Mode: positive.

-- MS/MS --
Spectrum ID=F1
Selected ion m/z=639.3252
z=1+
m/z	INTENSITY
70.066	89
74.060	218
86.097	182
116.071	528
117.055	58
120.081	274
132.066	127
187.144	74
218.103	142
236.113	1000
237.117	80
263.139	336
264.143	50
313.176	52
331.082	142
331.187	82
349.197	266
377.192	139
C30H47N4O11+; most likely C30H46N4O11 as [M+H]+. No structure assigned. RT = 2.8 min.
Peak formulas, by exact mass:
  70.066: C4H8N+
  74.060: C3H8NO+
  86.097: C5H12N+
  116.071: C5H10NO2+
  117.055: C5H9O3+
  120.081: C8H10N+
  132.066: C5H10NO3+
  187.144: C9H19N2O2+
  218.103: C9H16NO5+
  236.113: C9H18NO6+
  263.139: C14H19N2O3+
  313.176: C15H25N2O5+
  331.082: C17H15O7+
  331.187: C15H27N2O6+
  349.197: C15H29N2O7+
  377.192: C16H29N2O8+
Chance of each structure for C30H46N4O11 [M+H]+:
  0.07 CC(C)CC(NC(=O)C(NCC(=O)C(O)C(O)C(O)CO)C(C)O)C(=O)NC(Cc1ccccc1)C(=O)N1CCCC1C(=O)O (in silico)
  0.07 CCC(C)C(NC(=O)C(NCC(=O)C(O)C(O)C(O)CO)C(C)O)C(=O)NC(Cc1ccccc1)C(=O)N1CCCC1C(=O)O (in silico)
  0.86 none of these

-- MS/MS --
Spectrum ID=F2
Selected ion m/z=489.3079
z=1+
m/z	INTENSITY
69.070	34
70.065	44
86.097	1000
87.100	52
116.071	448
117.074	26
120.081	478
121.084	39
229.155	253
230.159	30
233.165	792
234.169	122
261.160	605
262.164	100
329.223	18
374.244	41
C26H41N4O5+; most likely C26H40N4O5 as [M+H]+. No structure assigned. RT = 3.0 min.
Peak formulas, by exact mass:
  70.065: C4H8N+
  86.097: C5H12N+
  116.071: C5H10NO2+
  120.081: C8H10N+
  229.155: C11H21N2O3+
  233.165: C14H21N2O+
  261.160: C15H21N2O2+
  374.244: C21H32N3O3+
Chance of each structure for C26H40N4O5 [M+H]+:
  0.09 CCC(C)C(N)C(=O)NC(Cc1ccccc1)C(=O)NC(C(=O)N1CCCC1C(=O)O)C(C)CC (in silico)
  0.03 CCC(C)C(N)C(=O)NC(Cc1ccccc1)C(=O)NC(CC(C)C)C(=O)N1CCCC1C(=O)O (in silico)
  0.03 CCC(C)C(NC(=O)C(Cc1ccccc1)NC(=O)C(N)CC(C)C)C(=O)N1CCCC1C(=O)O (in silico)
  0.85 none of these

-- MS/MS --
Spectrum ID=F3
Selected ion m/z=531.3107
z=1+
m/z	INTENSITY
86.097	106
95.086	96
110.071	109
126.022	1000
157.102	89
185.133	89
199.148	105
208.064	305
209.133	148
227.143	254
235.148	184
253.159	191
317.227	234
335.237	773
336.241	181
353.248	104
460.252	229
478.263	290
Ion formula probably C26H47N2O7S+. Class: Steroids and steroid derivatives. RT = 3.0 min.
Peak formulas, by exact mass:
  86.097: C5H12N+
  95.086: C7H11+
  126.022: C2H8NO3S+
  157.102: C12H13+
  185.133: C14H17+
  199.148: C15H19+
  208.064: C7H14NO4S+
  227.143: C16H19O+
  460.252: C26H38NO4S+ (H9NO3 lost)
  478.263: C26H40NO5S+ (2 H2O + NH3 lost)
Chance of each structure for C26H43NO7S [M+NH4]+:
  0.14 CC(CCC(=O)NCCS(=O)(=O)O)C1CCC2C3C(=O)C(O)C4CC(O)CCC4(C)C3CCC12C (in silico)
  0.86 none of these

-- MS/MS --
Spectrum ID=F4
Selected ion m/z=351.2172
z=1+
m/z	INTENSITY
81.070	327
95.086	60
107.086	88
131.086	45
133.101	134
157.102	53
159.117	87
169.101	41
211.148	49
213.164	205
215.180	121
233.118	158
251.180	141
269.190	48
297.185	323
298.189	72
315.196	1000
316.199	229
C20H31O5+; most likely C20H30O5 as [M+H]+. No structure assigned. RT = 3.1 min.
Peak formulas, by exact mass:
  81.070: C6H9+
  95.086: C7H11+
  107.086: C8H11+
  131.086: C10H11+
  133.101: C10H13+
  157.102: C12H13+
  159.117: C12H15+
  169.101: C13H13+
  213.164: C16H21+
  215.180: C16H23+
  233.118: C14H17O3+
  251.180: C19H23+
  269.190: C19H25O+ (CH6O4 lost)
  297.185: C20H25O2+ (3 H2O lost)
  315.196: C20H27O3+ (2 H2O lost)

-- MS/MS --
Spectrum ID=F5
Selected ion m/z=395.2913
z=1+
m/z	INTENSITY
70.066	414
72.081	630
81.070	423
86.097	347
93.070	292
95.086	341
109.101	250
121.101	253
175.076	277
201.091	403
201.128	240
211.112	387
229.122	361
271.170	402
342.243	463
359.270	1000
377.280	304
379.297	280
Ion formula probably C22H39N2O4+. RT = 3.2 min.
Peak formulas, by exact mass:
  70.066: C4H8N+
  72.081: C4H10N+
  81.070: C6H9+
  86.097: C5H12N+
  93.070: C7H9+
  95.086: C7H11+
  109.101: C8H13+
  175.076: C11H11O2+
  201.091: C13H13O2+
  201.128: C14H17O+
  211.112: C15H15O+
  342.243: C22H32NO2+ (2 H2O + NH3 lost)
  359.270: C22H35N2O2+ (2 H2O lost)
  377.280: C22H37N2O3+ (H2O lost)

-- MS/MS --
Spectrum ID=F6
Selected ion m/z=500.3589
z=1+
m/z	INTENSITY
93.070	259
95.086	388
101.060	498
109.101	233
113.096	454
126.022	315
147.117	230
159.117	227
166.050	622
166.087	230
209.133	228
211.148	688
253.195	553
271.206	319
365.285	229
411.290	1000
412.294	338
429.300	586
Composition C27H50NO7+; not identified further. RT = 3.2 min.
Peak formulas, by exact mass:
  93.070: C7H9+
  95.086: C7H11+
  101.060: C5H9O2+
  109.101: C8H13+
  113.096: C7H13O+
  147.117: C11H15+
  159.117: C12H15+
  166.050: C8H8NO3+
  166.087: C9H12NO2+
  209.133: C16H17+
  211.148: C16H19+
  253.195: C19H25+
  271.206: C19H27O+
  365.285: C26H37O+
  411.290: C27H39O3+ (H11NO4 lost)
  429.300: C27H41O4+ (H9NO3 lost)

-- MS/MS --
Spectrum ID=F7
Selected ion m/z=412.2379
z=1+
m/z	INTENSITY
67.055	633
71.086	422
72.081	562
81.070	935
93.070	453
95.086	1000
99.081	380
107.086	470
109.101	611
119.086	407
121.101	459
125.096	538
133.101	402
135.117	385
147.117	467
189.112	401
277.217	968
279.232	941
Composition C18H38NO7S+; not identified further. RT = 3.3 min.
Peak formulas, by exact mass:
  67.055: C5H7+
  71.086: C5H11+
  81.070: C6H9+
  93.070: C7H9+
  95.086: C7H11+
  99.081: C6H11O+
  107.086: C8H11+
  109.101: C8H13+
  119.086: C9H11+
  125.096: C8H13O+
  133.101: C10H13+
  135.117: C10H15+
  147.117: C11H15+
  189.112: C9H17O4+

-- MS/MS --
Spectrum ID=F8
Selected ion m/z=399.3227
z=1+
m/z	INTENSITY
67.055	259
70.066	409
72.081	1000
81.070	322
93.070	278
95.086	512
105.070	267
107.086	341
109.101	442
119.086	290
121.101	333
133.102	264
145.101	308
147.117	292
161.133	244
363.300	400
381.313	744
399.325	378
Composition C22H43N2O4+; not identified further. This ion alone may not settle the call. RT = 3.5 min.
Peak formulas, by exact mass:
  67.055: C5H7+
  70.066: C4H8N+
  72.081: C4H10N+
  81.070: C6H9+
  93.070: C7H9+
  95.086: C7H11+
  105.070: C8H9+
  107.086: C8H11+
  109.101: C8H13+
  119.086: C9H11+
  133.102: C10H13+
  145.101: C11H13+
  147.117: C11H15+
  161.133: C12H17+
  363.300: C22H39N2O2+ (2 H2O lost)
  381.313: C22H41N2O3+ (H2O lost)
  399.325: precursor

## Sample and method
Organism or sample type: Mus musculus
MS platform: Q Exactive
Method: C18 positive mode DDA Q Exactive
Material: feces
Study: Maternal Infant Mouse Antibiotics
MassIVE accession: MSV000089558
